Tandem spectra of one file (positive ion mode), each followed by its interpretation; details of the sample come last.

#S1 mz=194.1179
strong (>30%): 135.0441 [C8H7O2+ (C3H9N lost)] 194.1174 [C11H16NO2+ (precursor)]
medium (5-30%): 58.0656 [C3H8N+] 71.9521 94.0651 [C6H8N+] 133.1011 [C10H13+ (CH3NO2 lost)] 134.1047
weak (<5%): 55.0546 [C4H7+] 105.0700 [C8H9+ (C3H7NO2 lost)] 107.0491 [C7H7O+ (C4H9NO lost)] 111.9683 112.9782 130.9891 147.1169
Call: Composition C11H16NO2+; not identified further. Confidence 1.00. RT = 156 s.
Structure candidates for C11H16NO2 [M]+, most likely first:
  18% (4-carboxyphenyl)methyl-trimethylazanium, C[N+](C)(C)Cc1ccc(C(=O)O)cc1
  4% (3-carboxyphenyl)methyl-trimethylazanium, C[N+](C)(C)Cc1cccc(C(=O)O)c1
  78% other

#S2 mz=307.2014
strong (>30%): 122.0966 [C8H12N+] 182.1175 [C10H16NO2+]
medium (5-30%): 55.0547 [C4H7+] 84.0807 [C5H10N+] 101.0599 [C5H9O2+] 126.0909 [C7H12NO+] 164.1075 [C10H14NO+] 190.1233 [C12H16NO+] 208.1337 [C12H18NO2+ (C5H9NO lost)] 247.1799 [C15H23N2O+ (C2H4O2 lost)] 307.2039 [C17H27N2O3+ (precursor)]
weak (<5%): 83.0860 136.0487 219.2278
Call: Ion C17H27N2O3+, likely [M+H]+ of C17H26N2O3; structure open. Confidence 0.76. RT = 154 s

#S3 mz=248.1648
strong (>30%): 148.1121 [C10H14N+] 248.1647 [C15H22NO2+ (precursor)]
medium (5-30%): 101.0597 [C5H9O2+]
weak (<5%): 55.0549 [C4H7+] 57.9687 84.0807 [C5H10N+] 147.0477 147.0916
Call: Composition C15H22NO2+; not identified further. Confidence 1.00. RT = 145 s

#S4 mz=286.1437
strong (>30%): 186.0914 [C12H12NO+] 286.1436 [C17H20NO3+ (precursor)]
medium (5-30%): 55.0547 [C4H7+] 101.0598 [C5H9O2+]
weak (<5%): 58.0443 66.9739 70.0653 [C4H8N+] 84.0809 [C5H10N+] 187.0947
Call: Composition C17H20NO3+; not identified further. Confidence 1.00. RT = 133 s

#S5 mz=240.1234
strong (>30%): 140.0706 [C7H10NO2+] 240.1231 [C12H18NO4+ (precursor)]
medium (5-30%): 55.0548 [C4H7+] 101.0598 [C5H9O2+]
weak (<5%): 56.0702 83.0493 [C5H7O+] 125.0474 181.0482
Call: Composition C12H18NO4+; not identified further. Confidence 0.99. RT = 72 s.
Structure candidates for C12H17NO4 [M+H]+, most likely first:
  17% CCc1c(O)c(=O)ccn1CCCCC(=O)O (in silico)
  83% other

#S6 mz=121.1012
strong (>30%): 105.0700 [C8H9+ (CH4 lost)] 121.1012 [C9H13+ (precursor)]
medium (5-30%): 62.9295 79.0546 [C6H7+ (C3H6 lost)] 84.9597 91.0543 [C7H7+ (C2H6 lost)] 93.0700 [C7H9+ (C2H4 lost)] 97.0077 103.0543 119.0856
weak (<5%): 78.9973 102.8586 114.9164 116.9665
Call: Composition C9H13+; not identified further. Likely class: Benzene and substituted derivatives. Confidence 1.00. RT = 154 s

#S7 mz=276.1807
strong (>30%): 216.1595 [C11H22NO3+ (C2H4O2 lost)] 276.1804 [C13H26NO5+ (precursor)]
medium (5-30%): 198.1492 [C11H20NO2+ (C2H6O3 lost)]
weak (<5%): 70.0658 126.0561 159.9830
Call: Ion C13H26NO5+, likely [M+H]+ of C13H25NO5; structure open. Confidence 0.95. RT = 135 s

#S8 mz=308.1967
strong (>30%): 84.0809 [C5H10N+] 176.0706 [C10H10NO2+]
medium (5-30%): 88.0762 [C4H10NO+] 132.0813 [C9H10N+] 171.1495 [C9H19N2O+] 263.1393 [C14H19N2O3+ (C2H7N lost)] 308.1966 [C16H26N3O3+ (precursor)]
weak (<5%): 56.0502 70.0657 85.0842 102.0913 120.0707 202.1656 240.9651
Call: Composition C16H26N3O3+; not identified further. Confidence 0.98. RT = 126 s

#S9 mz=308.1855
strong (>30%): 308.1851 [C17H26NO4+ (precursor)]
medium (5-30%): 55.0547 [C4H7+] 101.0596 [C5H9O2+] 122.0969 [C8H12N+] 182.1171 [C10H16NO2+] 190.1226 [C12H16NO+] 208.1334 [C12H18NO2+]
weak (<5%): 81.0338 [C5H5O+] 83.0495 [C5H7O+] 84.0809 [C5H10N+] 86.0965 [C5H12N+] 96.0443 [C5H6NO+] 164.1072 [C10H14NO+] 183.1224
Call: Composition C17H26NO4+; not identified further. Confidence 0.98. RT = 155 s

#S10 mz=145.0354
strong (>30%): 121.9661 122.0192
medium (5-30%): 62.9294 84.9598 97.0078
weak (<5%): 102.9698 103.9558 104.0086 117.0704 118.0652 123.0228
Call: No confident match or formula. RT = 131 s

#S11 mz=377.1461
strong (>30%): 243.0877 [C12H11N4O2+ (*n1c2nc(=O)nc(O)c-2nc2cc(C)c(C)cc21)] 377.1453 [C17H21N4O6+ (precursor)]
medium (5-30%): 57.0340 [C3H5O+] 69.0337 [C4H5O+] 99.0440 [C5H7O2+] 172.0869 [C10H10N3+] 216.0768 [C11H10N3O2+]
weak (<5%): 81.0337 [C5H5O+] 84.0447 84.0809 200.0814 [C11H10N3O+] 322.1958 359.1374
Call: Putatively Riboflavin (C17H20N4O6, [M+H]+): Cc1cc2nc3c(O)nc(=O)nc-3n(CC(O)C(O)C(O)CO)c2cc1C Stereochemistry is not determined. Class: Pteridines and derivatives. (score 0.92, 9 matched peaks). RT = 149 s

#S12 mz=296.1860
strong (>30%): 278.1751 [C16H24NO3+ (H2O lost)] 296.1852 [C16H26NO4+ (precursor)]
medium (5-30%): 260.1653 [C16H22NO2+ (2 H2O lost)]
weak (<5%): 74.9703 84.0810 [C5H10N+] 86.9530 96.0106 216.8545 250.9387
Call: Composition C16H26NO4+; not identified further. Confidence 0.95. RT = 149 s.
Structure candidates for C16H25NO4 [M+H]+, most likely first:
  23% Serratanidine, CC1(O)CC(O)C23CCCN4CCCC42C(=O)CC3C1O
  11% CC1CC(=O)C23CCCN4CCCC2(O)C4(O)CC3C1O
  66% other

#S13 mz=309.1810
strong (>30%): 309.1805 [C16H25N2O4+ (precursor)]
medium (5-30%): 55.0548 [C4H7+] 101.0598 [C5H9O2+] 209.1286 [C11H17N2O2+]
weak (<5%): 83.0493 [C5H7O+] 84.0809 [C5H10N+] 109.0761 [C6H9N2+] 110.9483 147.0917 [C9H11N2+] 191.1181 210.1310 221.2466
Call: Tentative composition C16H25N2O4+. Confidence 0.58. RT = 141 s

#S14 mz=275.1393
strong (>30%): 84.0809 [C5H10N+] 112.0757 [C6H10NO+] 130.0863 [C6H12NO2+] 140.0707 [C7H10NO2+] 257.1281 [C15H17N2O2+ (H2O lost)]
medium (5-30%): 101.0597 [C5H9O2+] 130.0660 [C9H8N+] 275.1380 [C15H19N2O3+ (precursor)]
weak (<5%): 70.0656 113.0797 175.0878 176.0725 180.0807 258.1353
Call: Ion C15H19N2O3+, likely [M+H]+ of C15H18N2O3; structure open. Confidence 0.96. RT = 149 s.
Structure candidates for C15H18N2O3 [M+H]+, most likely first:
  10% O=C(O)CCCCNCC(=O)c1c[nH]c2ccccc12 (in silico)
  90% other

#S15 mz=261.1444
strong (>30%): 86.0966 [C5H12N+] 132.1018 [C6H14NO2+]
medium (5-30%): 61.9866 70.0655 71.9239 84.0445 [C4H6NO+] 84.0814 123.0793 130.0506 [C5H8NO3+] 175.1596 198.1123 [C10H16NO3+ (CH5NO2 lost)] 229.0215
Call: Formula C11H20N2O5, ion [M+H]+. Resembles gamma-Glutamylleucine (CC(C)CC(NC(=O)CCC(N)C(=O)O)C(=O)O) but not peak for peak; possibly an isomer. Compound class: Organic acids and derivatives / Carboxylic acids and derivatives. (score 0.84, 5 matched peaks). RT = 53 s

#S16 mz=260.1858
strong (>30%): 74.0603 [C3H8NO+]
medium (5-30%): 56.0501 [C3H6N+] 84.0813 [C5H10N+] 86.0967 [C5H12N+] 103.0546 [C8H7+] 112.0392 [C5H6NO2+] 131.0493 [C9H7O+] 260.1886 [C13H26NO4+ (precursor)]
weak (<5%): 120.0702 209.1833
Call: Tentative composition C13H26NO4+. Confidence 0.63. RT = 147 s

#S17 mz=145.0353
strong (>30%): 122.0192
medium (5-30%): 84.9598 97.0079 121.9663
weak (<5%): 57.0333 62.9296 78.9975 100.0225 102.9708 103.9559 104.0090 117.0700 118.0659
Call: No confident match or formula. RT = 119 s

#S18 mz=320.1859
strong (>30%): 320.1858 [C18H26NO4+ (precursor)]
medium (5-30%): 101.0597 [C5H9O2+] 220.1332 [C13H18NO2+]
weak (<5%): 55.0547 [C4H7+] 84.0808 [C5H10N+] 106.9546 182.1172 [C10H16NO2+] 235.1501
Call: Composition C18H26NO4+; not identified further. Confidence 0.98. RT = 153 s

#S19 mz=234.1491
strong (>30%): 234.1490 [C14H20NO2+ (precursor)]
medium (5-30%): 148.0758 [C9H10NO+ (C5H10O lost)] 176.1071 [C11H14NO+ (C3H6O lost)] 192.1385 [C12H18NO+ (C2H2O lost)] 216.1386 [C14H18NO+ (H2O lost)]
weak (<5%): 59.0495 [C3H7O+] 92.1058 121.1013 [C9H13+] 175.1481 [C13H19+ (CHNO2 lost)]
Call: Composition C14H20NO2+; not identified further. Confidence 0.99. RT = 154 s

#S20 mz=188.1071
strong (>30%): 170.0965 [C12H12N+ (H2O lost)] 188.1069 [C12H14NO+ (precursor)]
medium (5-30%): 88.0218 100.0759 [C5H10NO+ (C7H4 lost)] 101.0601 144.0816 [C10H10N+ (C2H4O lost)] 146.0605 [C9H8NO+ (C3H6 lost)] 146.0970 [C10H12N+ (C2H2O lost)] 170.0609
weak (<5%): 102.9898 154.9322 158.0970 [C11H12N+ (CH2O lost)]
Call: Composition C12H14NO+; not identified further. Confidence 1.00. RT = 89 s

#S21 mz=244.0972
strong (>30%): 96.0442 [C5H6NO+] 103.0542 [C8H7+] 131.0492 [C9H7O+] 244.0968 [C14H14NO3+ (precursor)]
medium (5-30%): 62.9565 70.0654 [C4H8N+] 79.0547 [C6H7+] 84.0811 86.0965 107.0494 [C7H7O+]
weak (<5%): 127.0824
Call: Composition C14H14NO3+; not identified further. Confidence 0.94. RT = 130 s.
Structure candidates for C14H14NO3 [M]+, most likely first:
  30% 2-(3-hydroxypyridin-1-ium-1-yl)-3-phenylpropanoate, O=C(O)C(Cc1ccccc1)[n+]1cccc(O)c1
  70% other

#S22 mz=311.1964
strong (>30%): 311.1964 [C16H27N2O4+ (precursor)]
medium (5-30%): 211.1446 [C11H19N2O2+]
weak (<5%): 55.0546 [C4H7+] 72.0811 [C4H10N+] 84.0808 [C5H10N+] 100.0879 125.0714 [C6H9N2O+] 158.9624 178.1235 [C11H16NO+] 202.7931 207.1128 [C11H15N2O2+] 225.1242 [C11H17N2O3+ (C5H10O lost)] 293.1875
Call: Tentative composition C16H27N2O4+. Confidence 0.60. RT = 146 s

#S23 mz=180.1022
strong (>30%): 55.0548 [C4H7+] 80.0496 [C5H6N+] 101.0597 [C5H9O2+ (C5H5N lost)] 180.1019 [C10H14NO2+ (precursor)]
medium (5-30%): 56.9653 59.0495 [C3H7O+] 83.0493 [C5H7O+ (C5H7NO lost)] 94.0651 [C6H8N+ (C4H6O2 lost)] 120.0808 [C8H10N+ (C2H4O2 lost)] 150.0915 [C9H12NO+ (CH2O lost)]
weak (<5%): 81.0527 97.9913 116.0018 135.0804
Call: Composition C10H14NO2+; not identified further. Confidence 1.00. RT = 141 s.
Structure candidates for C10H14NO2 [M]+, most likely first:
  29% carboxybutylpyridinium, O=C(O)CCCC[n+]1ccccc1
  71% other

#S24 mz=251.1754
strong (>30%): 251.1750 [C14H23N2O2+ (precursor)]
medium (5-30%): 105.0698 [C8H9+] 122.0965 [C8H12N+] 151.1237 [C9H15N2+]
weak (<5%): 84.0807 [C5H10N+] 177.1937
Call: Composition C14H23N2O2+; not identified further. Confidence 1.00. RT = 120 s.
Structure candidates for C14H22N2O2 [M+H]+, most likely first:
  8% NC(CCCCNCCc1ccccc1)C(=O)O
  3% 6-amino-2-(2-phenylethylamino)hexanoic acid, NCCCCC(NCCc1ccccc1)C(=O)O
  89% other

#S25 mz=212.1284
strong (>30%): 166.1226 [C10H16NO+ (CH2O2 lost)] 212.1278 [C11H18NO3+ (precursor)]
medium (5-30%): 63.0816 69.0065 70.0653 [C4H8N+] 75.9816 92.9143 101.0598 [C5H9O2+] 112.0753 [C6H10NO+] 126.9111 150.0916 [C9H12NO+ (C2H6O2 lost)]
Call: Composition C11H18NO3+; not identified further. Confidence 0.98. RT = 117 s

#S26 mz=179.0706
strong (>30%): 123.0440 [C7H7O2+ (C3H4O lost)] 179.0706 [C10H11O3+ (precursor)]
medium (5-30%): 56.9653 97.9916 119.0489 [C8H7O+ (C2H4O2 lost)] 151.0752 [C9H11O2+ (CO lost)] 161.0595 [C10H9O2+ (H2O lost)]
weak (<5%): 58.0656 91.0541 [C7H7+ (C3H4O3 lost)] 116.0022 130.8293 133.0649 [C9H9O+ (CH2O2 lost)] 137.0599 [C8H9O2+ (C2H2O lost)] 155.9750
Call: Ion C10H11O3+, likely [M+H]+ of C10H10O3; structure open. Confidence 0.91. RT = 133 s.
Structure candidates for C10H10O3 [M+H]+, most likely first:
  17% 5,6-dihydroxy-2-methyl-2,3-dihydroinden-1-one, CC1Cc2cc(O)c(O)cc2C1=O
  4% 3-(3,4-dihydroxyphenyl)-2-methylprop-2-enal, CC(C=O)=Cc1ccc(O)c(O)c1
  3% 6,7-dihydroxy-3,4-dihydro-2H-naphthalen-1-one, O=C1CCCc2cc(O)c(O)cc21
  76% other

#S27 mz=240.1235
strong (>30%): 194.1170 [C11H16NO2+ (CH2O2 lost)] 240.1230 [C12H18NO4+ (precursor)]
medium (5-30%): 126.0549 [C6H8NO2+]
weak (<5%): 58.0780 84.0811 [C5H10N+] 191.1744 215.9459
Call: Ion C12H18NO4+, likely [M+H]+ of C12H17NO4; structure open. Likely class: Carboxylic acids and derivatives. Confidence 0.98. RT = 141 s

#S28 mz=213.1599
strong (>30%): 70.0655 [C4H8N+] 213.1597 [C11H21N2O2+ (precursor)]
medium (5-30%): 65.9570 72.0810 [C4H10N+] 84.0809 [C5H10N+] 86.0966 [C5H12N+] 88.0759 [C4H10NO+] 112.0993 116.0710 [C5H10NO2+ (C6H11N lost)] 167.1541 [C10H19N2+ (CH2O2 lost)]
Call: Composition C11H21N2O2+; not identified further. Likely class: Carboxylic acids and derivatives. Confidence 1.00. RT = 143 s

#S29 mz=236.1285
strong (>30%): 105.0699 [C8H9+] 236.1284 [C13H18NO3+ (precursor)]
medium (5-30%): 55.0547 [C4H7+] 62.9052 103.8614 137.1078 176.0714 [C10H10NO2+ (C3H8O lost)] 218.0938 [C13H14O3+•]
Call: Composition C13H18NO3+; not identified further. Confidence 0.99. RT = 60 s

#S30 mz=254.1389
strong (>30%): 105.0700 [C8H9+] 140.0343 [C6H6NO3+] 154.0501 [C7H8NO3+] 236.1281 [C13H18NO3+ (H2O lost)]
medium (5-30%): 55.0548 [C4H7+] 83.0491 [C5H7O+] 101.0599 [C5H9O2+] 134.0964 [C9H12N+] 254.1387 [C13H20NO4+ (precursor)]
weak (<5%): 112.0388 [C5H6NO2+]
Call: Tentative composition C13H20NO4+. Confidence 0.83. RT = 57 s

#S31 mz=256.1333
strong (>30%): 101.0598 [C5H9O2+] 156.0810 [C11H10N+] 256.1333 [C16H18NO2+ (precursor)]
medium (5-30%): 55.0547 [C4H7+] 83.0492 [C5H7O+]
weak (<5%): 55.9402 59.0496 70.0831 84.0810 97.0876 140.0683 157.0842 232.9288
Call: Ion C16H18NO2+, likely [M]+ of C16H18NO2; structure open. Likely class: Pyridines and derivatives. Confidence 0.95. RT = 148 s.
Structure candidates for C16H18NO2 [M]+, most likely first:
  18% O=C(O)CCCC[n+]1ccc(-c2ccccc2)cc1 (in silico)
  3% O=C(O)CCCC[n+]1cccc(-c2ccccc2)c1 (in silico)
  79% other

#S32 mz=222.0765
strong (>30%): 55.0548 [C4H7+] 101.0598 [C5H9O2+] 122.0237 [C6H4NO2+] 222.0764 [C11H12NO4+ (precursor)]
medium (5-30%): 59.0497 [C3H7O+] 83.0494 [C5H7O+] 140.0343 [C6H6NO3+ (C5H6O lost)] 150.0915 [C9H12NO+ (C2O3 lost)] 175.1238 178.1220 204.0652 [C11H10NO3+ (H2O lost)]
weak (<5%): 58.0657 [C3H8N+] 60.0856 101.9440
Call: C11H12NO4+ fits the precursor and fragments; [M+H]+ of C11H11NO4. Structure not assigned. RT = 138 s

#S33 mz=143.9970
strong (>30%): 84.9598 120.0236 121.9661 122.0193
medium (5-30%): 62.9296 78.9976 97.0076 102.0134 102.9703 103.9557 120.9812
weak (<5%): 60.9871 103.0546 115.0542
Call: Unassigned. RT = 147 s

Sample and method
Organism: Rattus norvegicus
MS platform: Q Exactive
Study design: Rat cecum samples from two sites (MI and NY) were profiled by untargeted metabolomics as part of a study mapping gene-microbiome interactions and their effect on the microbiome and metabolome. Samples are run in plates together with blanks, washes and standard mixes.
Sample: material: cecum; extract: 50% MeOH; method: C18 reverse phase, positive mode, Q Exactive; setting: site MI
Project: CMI - SEED - Cecum Metabolomics
Tags: rat, cecum, SEED, CMI
Repository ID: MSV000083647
